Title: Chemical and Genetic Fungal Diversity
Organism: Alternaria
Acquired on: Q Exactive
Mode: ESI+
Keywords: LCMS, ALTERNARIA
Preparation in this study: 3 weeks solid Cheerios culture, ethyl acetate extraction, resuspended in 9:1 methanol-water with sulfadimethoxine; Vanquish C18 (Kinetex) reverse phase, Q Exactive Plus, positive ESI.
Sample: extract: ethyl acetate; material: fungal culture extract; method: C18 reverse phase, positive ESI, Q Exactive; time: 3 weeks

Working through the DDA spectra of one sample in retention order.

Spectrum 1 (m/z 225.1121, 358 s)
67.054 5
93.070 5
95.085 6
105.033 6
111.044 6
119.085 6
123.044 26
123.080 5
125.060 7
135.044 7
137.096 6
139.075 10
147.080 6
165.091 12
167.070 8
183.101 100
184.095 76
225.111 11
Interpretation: Likely formula C12H16O4 ([M+H]+, ion C12H17O4+).
Fragment ions: m/z 225.111 C12H17O4+ (precursor); m/z 183.101 C10H15O3+ loss of C2H2O; m/z 167.070 C9H11O3+ loss of C3H6O; m/z 165.091 C10H13O2+ loss of C2H4O2; m/z 147.080 C10H11O+ loss of C2H6O3; m/z 139.075 C8H11O2+ loss of C4H6O2; m/z 137.096 C9H13O+ loss of C3H4O3; m/z 135.044 C8H7O2+ loss of C4H10O2; m/z 125.060 C7H9O2+ loss of C5H8O2; m/z 123.080 C8H11O+ loss of C4H6O3; m/z 123.044 C7H7O2+ loss of C5H10O2; m/z 119.085 C9H11+ loss of C3H6O4; m/z 111.044 C6H7O2+ loss of C6H10O2; m/z 105.033 C7H5O+ loss of C5H12O3; m/z 95.085 C7H11+ loss of C5H6O4; m/z 93.070 C7H9+ loss of C5H8O4; m/z 67.054 C5H7+ loss of C7H10O4

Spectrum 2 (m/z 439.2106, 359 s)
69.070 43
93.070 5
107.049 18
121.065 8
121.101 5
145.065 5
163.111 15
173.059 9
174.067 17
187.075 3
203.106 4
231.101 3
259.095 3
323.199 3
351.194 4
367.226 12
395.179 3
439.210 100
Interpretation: The ion is C26H31O6+.
Fragment ions: m/z 439.210 C26H31O6+ (precursor); m/z 367.226 C24H31O3+ loss of C2O3; m/z 351.194 C23H27O3+ loss of C3H4O3; m/z 323.199 C22H27O2+ loss of C4H4O4; m/z 231.101 C14H15O3+; m/z 203.106 C13H15O2+; m/z 187.075 C12H11O2+; m/z 174.067 C11H10O2+•; m/z 173.059 C11H9O2+; m/z 163.111 C11H15O+; m/z 145.065 C10H9O+; m/z 121.065 C8H9O+; m/z 107.049 C7H7O+; m/z 93.070 C7H9+; m/z 69.070 C5H9+

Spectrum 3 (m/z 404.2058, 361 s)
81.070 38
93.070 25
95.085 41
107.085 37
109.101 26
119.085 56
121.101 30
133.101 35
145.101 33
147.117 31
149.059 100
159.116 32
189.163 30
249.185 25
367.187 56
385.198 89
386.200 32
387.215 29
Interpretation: The ion is C22H30NO6+.
Fragment ions: m/z 249.185 C16H25O2+ loss of C6H5NO4; m/z 189.163 C14H21+; m/z 159.116 C12H15+; m/z 149.059 C9H9O2+; m/z 147.117 C11H15+; m/z 145.101 C11H13+; m/z 133.101 C10H13+; m/z 119.085 C9H11+; m/z 109.101 C8H13+; m/z 107.085 C8H11+; m/z 95.085 C7H11+; m/z 93.070 C7H9+; m/z 81.070 C6H9+

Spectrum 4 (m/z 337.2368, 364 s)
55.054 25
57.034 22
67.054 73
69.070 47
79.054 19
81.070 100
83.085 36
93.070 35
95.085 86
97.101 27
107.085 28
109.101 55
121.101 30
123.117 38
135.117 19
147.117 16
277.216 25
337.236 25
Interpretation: The ion is C20H33O4+. This ion alone may not settle the call.
Fragment ions: m/z 337.236 C20H33O4+ (precursor); m/z 277.216 C18H29O2+ loss of C2H4O2; m/z 147.117 C11H15+ loss of C9H18O4; m/z 135.117 C10H15+; m/z 123.117 C9H15+; m/z 109.101 C8H13+; m/z 107.085 C8H11+; m/z 97.101 C7H13+; m/z 95.085 C7H11+; m/z 93.070 C7H9+; m/z 83.085 C6H11+; m/z 81.070 C6H9+; m/z 79.054 C6H7+; m/z 69.070 C5H9+; m/z 67.054 C5H7+; m/z 57.034 C3H5O+; m/z 55.054 C4H7+

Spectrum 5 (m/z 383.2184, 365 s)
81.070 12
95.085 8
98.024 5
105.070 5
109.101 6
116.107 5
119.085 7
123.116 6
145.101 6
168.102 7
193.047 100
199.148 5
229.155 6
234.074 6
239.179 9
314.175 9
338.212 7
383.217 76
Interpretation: Likely formula C22H32O4 ([M+Na]+, ion C22H32NaO4+).
Fragment ions: m/z 383.217 C22H32NaO4+ (precursor); m/z 239.179 C18H23+ loss of C4H9NaO4; m/z 229.155 C14H22NaO+ loss of C8H10O3; m/z 199.148 C15H19+ loss of C7H13NaO4; m/z 193.047 C8H10NaO4+ loss of C14H22; m/z 145.101 C11H13+; m/z 123.116 C9H15+; m/z 119.085 C9H11+; m/z 109.101 C8H13+; m/z 105.070 C8H9+; m/z 95.085 C7H11+; m/z 81.070 C6H9+

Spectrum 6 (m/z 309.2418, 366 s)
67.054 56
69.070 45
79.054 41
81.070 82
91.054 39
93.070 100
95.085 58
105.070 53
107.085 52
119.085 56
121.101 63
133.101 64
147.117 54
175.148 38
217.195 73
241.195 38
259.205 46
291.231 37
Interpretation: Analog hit: FA 20:3 | [M+H]+ | delta +1.9793 | +O -CH2. Ion C19H33O3+, neutral C19H32O3. The formula is firmer than the structure.
Fragment ions: m/z 291.231 C19H31O2+ loss of H2O; m/z 175.148 C13H19+ loss of C6H14O3; m/z 147.117 C11H15+ loss of C8H18O3; m/z 133.101 C10H13+ loss of C9H20O3; m/z 119.085 C9H11+ loss of C10H22O3; m/z 107.085 C8H11+; m/z 105.070 C8H9+; m/z 95.085 C7H11+; m/z 93.070 C7H9+; m/z 91.054 C7H7+; m/z 81.070 C6H9+; m/z 79.054 C6H7+; m/z 69.070 C5H9+; m/z 67.054 C5H7+

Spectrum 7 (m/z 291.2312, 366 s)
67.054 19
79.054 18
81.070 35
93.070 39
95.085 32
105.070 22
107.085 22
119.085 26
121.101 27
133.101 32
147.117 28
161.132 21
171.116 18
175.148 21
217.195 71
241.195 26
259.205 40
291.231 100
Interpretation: The ion is C19H31O2+.
Fragment ions: m/z 291.231 C19H31O2+ (precursor); m/z 259.205 C18H27O+ loss of CH4O; m/z 241.195 C18H25+ loss of CH6O2; m/z 217.195 C16H25+ loss of C3H6O2; m/z 175.148 C13H19+ loss of C6H12O2; m/z 161.132 C12H17+ loss of C7H14O2; m/z 147.117 C11H15+ loss of C8H16O2; m/z 133.101 C10H13+ loss of C9H18O2; m/z 119.085 C9H11+ loss of C10H20O2; m/z 107.085 C8H11+ loss of C11H20O2; m/z 105.070 C8H9+ loss of C11H22O2; m/z 95.085 C7H11+ loss of C12H20O2; m/z 93.070 C7H9+ loss of C12H22O2; m/z 81.070 C6H9+; m/z 79.054 C6H7+; m/z 67.054 C5H7+

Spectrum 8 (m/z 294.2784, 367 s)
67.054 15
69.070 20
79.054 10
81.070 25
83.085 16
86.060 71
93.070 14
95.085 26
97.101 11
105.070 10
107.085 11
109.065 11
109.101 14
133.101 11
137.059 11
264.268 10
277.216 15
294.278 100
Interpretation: The ion is C19H36NO+.
Fragment ions: m/z 294.278 C19H36NO+ (precursor); m/z 264.268 C18H34N+ loss of CH2O; m/z 133.101 C10H13+ loss of C9H23NO; m/z 109.101 C8H13+ loss of C11H23NO; m/z 109.065 C7H9O+ loss of C12H27N; m/z 107.085 C8H11+ loss of C11H25NO; m/z 105.070 C8H9+ loss of C11H27NO; m/z 97.101 C7H13+ loss of C12H23NO; m/z 95.085 C7H11+ loss of C12H25NO; m/z 93.070 C7H9+; m/z 86.060 C4H8NO+; m/z 83.085 C6H11+; m/z 81.070 C6H9+; m/z 79.054 C6H7+; m/z 69.070 C5H9+; m/z 67.054 C5H7+
